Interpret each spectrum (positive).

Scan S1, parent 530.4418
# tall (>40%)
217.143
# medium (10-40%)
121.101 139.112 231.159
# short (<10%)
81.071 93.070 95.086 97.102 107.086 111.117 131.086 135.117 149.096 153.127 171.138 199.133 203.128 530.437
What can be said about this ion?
Ion C30H60NO6+, likely [M+NH4]+ of C30H56O6; structure open. Likely class: Fatty Acyls. RT 667 s.
Peak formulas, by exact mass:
- 530.437 = C30H60NO6+ precursor
- 231.159 = C12H23O4+
- 217.143 = C11H21O4+
- 199.133 = C11H19O3+
- 149.096 = C10H13O+
- 139.112 = C9H15O+
- 135.117 = C10H15+
- 121.101 = C9H13+
- 81.071 = C6H9+

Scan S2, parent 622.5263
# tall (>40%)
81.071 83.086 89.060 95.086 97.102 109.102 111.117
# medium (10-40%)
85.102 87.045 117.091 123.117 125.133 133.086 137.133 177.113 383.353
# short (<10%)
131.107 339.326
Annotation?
Ion C34H72NO8+, likely [M+NH4]+ of C34H68O8; structure open. RT 656 s.
Peak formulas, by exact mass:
- 339.326 = C22H43O2+
- 137.133 = C10H17+
- 131.107 = C7H15O2+
- 125.133 = C9H17+
- 123.117 = C9H15+
- 117.091 = C6H13O2+
- 111.117 = C8H15+
- 109.102 = C8H13+
- 97.102 = C7H13+
- 95.086 = C7H11+
- 87.045 = C4H7O2+
- 85.102 = C6H13+
- 83.086 = C6H11+
- 81.071 = C6H9+

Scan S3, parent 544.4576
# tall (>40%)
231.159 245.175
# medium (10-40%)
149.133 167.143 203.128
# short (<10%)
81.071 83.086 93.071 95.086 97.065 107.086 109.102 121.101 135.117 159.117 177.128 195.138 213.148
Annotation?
Ion C31H62NO6+, likely [M+NH4]+ of C31H58O6; structure open. RT 660 s.
Peak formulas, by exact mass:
- 245.175 = C13H25O4+
- 231.159 = C12H23O4+
- 213.148 = C12H21O3+
- 203.128 = C10H19O4+
- 177.128 = C12H17O+
- 167.143 = C11H19O+
- 159.117 = C12H15+
- 149.133 = C11H17+
- 135.117 = C10H15+
- 121.101 = C9H13+
- 107.086 = C8H11+
- 95.086 = C7H11+
- 93.071 = C7H9+
- 83.086 = C6H11+
- 81.071 = C6H9+

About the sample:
Source: Mus musculus
MS platform: Q Exactive
Preparation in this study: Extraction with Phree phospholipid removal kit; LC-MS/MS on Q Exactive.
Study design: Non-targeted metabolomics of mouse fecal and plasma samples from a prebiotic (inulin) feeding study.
Sample: extract: Phree phospholipid removal kit; material: feces; treatment: inulin prebiotic
Title: Plasma and Fecal Samples
Keywords: metabolomics, plasma
Repository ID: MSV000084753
